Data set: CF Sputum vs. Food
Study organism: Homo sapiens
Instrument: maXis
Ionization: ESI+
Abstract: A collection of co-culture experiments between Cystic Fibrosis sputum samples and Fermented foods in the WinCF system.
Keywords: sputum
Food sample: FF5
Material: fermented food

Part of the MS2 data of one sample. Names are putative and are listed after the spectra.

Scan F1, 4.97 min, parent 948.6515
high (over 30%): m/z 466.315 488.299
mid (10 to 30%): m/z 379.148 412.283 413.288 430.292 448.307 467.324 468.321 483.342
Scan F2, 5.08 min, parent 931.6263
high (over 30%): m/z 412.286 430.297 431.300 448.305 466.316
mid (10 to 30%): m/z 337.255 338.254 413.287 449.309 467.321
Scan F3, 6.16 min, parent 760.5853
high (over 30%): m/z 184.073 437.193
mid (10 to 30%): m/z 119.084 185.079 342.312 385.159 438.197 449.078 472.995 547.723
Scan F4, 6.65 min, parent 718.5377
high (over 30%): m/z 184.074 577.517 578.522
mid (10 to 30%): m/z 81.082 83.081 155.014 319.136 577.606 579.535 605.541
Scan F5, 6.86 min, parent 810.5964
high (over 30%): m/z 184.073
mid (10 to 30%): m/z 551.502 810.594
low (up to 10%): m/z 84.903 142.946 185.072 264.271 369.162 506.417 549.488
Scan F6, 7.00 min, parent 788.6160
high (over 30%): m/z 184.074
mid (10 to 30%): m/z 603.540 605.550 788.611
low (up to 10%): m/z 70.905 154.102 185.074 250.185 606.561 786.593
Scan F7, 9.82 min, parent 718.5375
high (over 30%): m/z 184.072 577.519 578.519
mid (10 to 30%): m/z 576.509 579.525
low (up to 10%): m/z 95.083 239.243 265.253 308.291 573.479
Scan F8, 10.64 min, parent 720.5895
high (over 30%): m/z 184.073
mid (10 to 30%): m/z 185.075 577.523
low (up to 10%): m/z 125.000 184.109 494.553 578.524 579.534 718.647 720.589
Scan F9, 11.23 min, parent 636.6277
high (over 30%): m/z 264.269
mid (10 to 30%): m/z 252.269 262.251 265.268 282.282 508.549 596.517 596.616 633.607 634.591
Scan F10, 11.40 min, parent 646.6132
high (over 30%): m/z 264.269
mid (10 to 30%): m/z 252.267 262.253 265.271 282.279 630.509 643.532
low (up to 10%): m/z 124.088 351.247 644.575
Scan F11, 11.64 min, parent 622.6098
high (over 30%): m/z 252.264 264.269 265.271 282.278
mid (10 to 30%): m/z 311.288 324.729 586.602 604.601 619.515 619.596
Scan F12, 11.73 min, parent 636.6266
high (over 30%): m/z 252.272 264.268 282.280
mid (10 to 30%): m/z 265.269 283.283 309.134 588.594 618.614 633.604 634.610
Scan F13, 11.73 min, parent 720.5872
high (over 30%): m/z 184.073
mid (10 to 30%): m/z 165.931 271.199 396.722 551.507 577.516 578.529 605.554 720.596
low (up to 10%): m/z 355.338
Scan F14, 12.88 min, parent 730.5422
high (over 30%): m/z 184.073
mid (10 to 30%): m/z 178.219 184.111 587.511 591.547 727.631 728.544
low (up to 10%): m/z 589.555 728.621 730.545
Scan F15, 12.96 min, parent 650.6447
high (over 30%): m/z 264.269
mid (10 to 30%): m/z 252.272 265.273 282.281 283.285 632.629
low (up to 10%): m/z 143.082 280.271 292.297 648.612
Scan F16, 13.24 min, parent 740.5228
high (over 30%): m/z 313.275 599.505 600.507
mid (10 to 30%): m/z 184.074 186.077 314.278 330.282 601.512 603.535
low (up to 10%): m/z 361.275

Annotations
F1 (948.6515): Composition C52H90N3O12+; not identified further. This ion alone may not settle the call. Confidence 0.96.
Fragment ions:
  483.342: C26H47N2O6+
  468.321: C28H42N3O3+
  448.307: C26H42NO5+
  430.292: C21H40N3O6+
  413.288: C18H41N2O8+
  379.148: C30H19+
F2 (931.6263): Composition C52H87N2O12+; not identified further.
Fragment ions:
  466.316: C26H44NO6+
  448.305: C26H42NO5+
  430.297: C26H40NO4+
  412.286: C26H38NO3+
  338.254: C16H36NO6+
  337.255: C24H33O+
F3 (760.5853): [M+H]+ of PC 34:1, C42H82NO8P (rule-based lipid annotation). Only the total of carbons and double bonds is known.
Fragment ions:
  184.073: C5H15NO4P+
F4 (718.5377): Composition C39H77NO8P+; not identified further. Likely class: Glycerophospholipids. Confidence 0.99.
Fragment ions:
  605.541: C38H71NO4+•
  579.535: C37H71O4+
  577.517: C37H69O4+
  184.074: C5H15NO4P+
F5 (810.5964): Level 3: PC 38:4 | C46H84NO8P | [M+H]+. Only the total of carbons and double bonds is known.
Fragment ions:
  810.594: C46H85NO8P+ (precursor)
  551.502: C35H67O4+
  549.488: C35H65O4+
  369.162: C22H26O3P+
  184.073: C5H15NO4P+
F6 (788.6160): phosphatidylcholine; PC 36:1; C44H86NO8P; [M+H]+.
Fragment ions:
  788.611: C44H87NO8P+ (precursor)
  605.550: C39H73O4+
  603.540: C42H69NO+•
  184.074: C5H15NO4P+
F7 (718.5375): Composition C39H77NO8P+; not identified further. Likely class: Glycerophospholipids.
Fragment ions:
  577.519: C37H69O4+
  265.253: C18H33O+
  184.072: C9H12O4+•
F8 (720.5895): Level 3: PC O-32:0 | C40H82NO7P | [M+H]+.
Fragment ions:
  720.589: C40H83NO7P+ (precursor)
  577.523: C37H69O4+
  184.109: C6H19NO3P+
  184.073: C5H15NO4P+
  125.000: C2H6O4P+
F9 (636.6277): Lipid: Cer 18:1;O2/23:0 (C41H81NO3, [M+H]+). Double-bond positions are not determined.
Fragment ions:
  264.269: C18H34N+
  252.269: C17H34N+
F10 (646.6132): Fragments are those of a ceramide. Mass fits Cer 18:1;O2/24:2, C42H79NO3, as [M+H]+. Double-bond positions are not determined.
Fragment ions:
  282.279: C18H36NO+
  264.269: C18H34N+
  262.253: C18H32N+
F11 (622.6098): Level 3: Cer 18:1;O2/22:0 | C40H79NO3 | [M+H]+.
Fragment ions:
  604.601: C40H78NO2+ loss of H2O
  264.269: C18H34N+
F12 (636.6266): Level 3: Cer 18:1;O2/23:0 | C41H81NO3 | [M+H]+. Double-bond positions are not determined.
Fragment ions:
  282.280: C18H36NO+
F13 (720.5872): Level 3: PC O-32:0 | C40H82NO7P | [M+H]+.
Fragment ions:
  720.596: C40H83NO7P+ (precursor)
  605.554: C39H73O4+
  578.529: C33H73NO4P+
  551.507: C38H65NO+•
  184.073: C5H15NO4P+
F14 (730.5422): Fragments are those of a phosphatidylcholine. Mass fits PC 32:2, C40H76NO8P, as [M+H]+. Sum composition; the individual chains are not resolved.
Fragment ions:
  730.545: C40H77NO8P+ (precursor)
  589.555: C39H73O3+
  184.111: C6H19NO3P+
  184.073: C5H15NO4P+
F15 (650.6447): [M+H]+ of Cer 18:1;O2/24:0, C42H83NO3 (rule-based lipid annotation). Double-bond positions are not determined.
Fragment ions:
  282.281: C18H36NO+
  264.269: C18H34N+
F16 (740.5228): Composition C41H75NO8P+; not identified further. Confidence 1.00.
Fragment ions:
  603.535: C39H71O4+
  599.505: C39H67O4+
  361.275: C23H37O3+
  313.275: C19H37O3+
  186.077: C8H12NO4+
  184.074: C5H15NO4P+
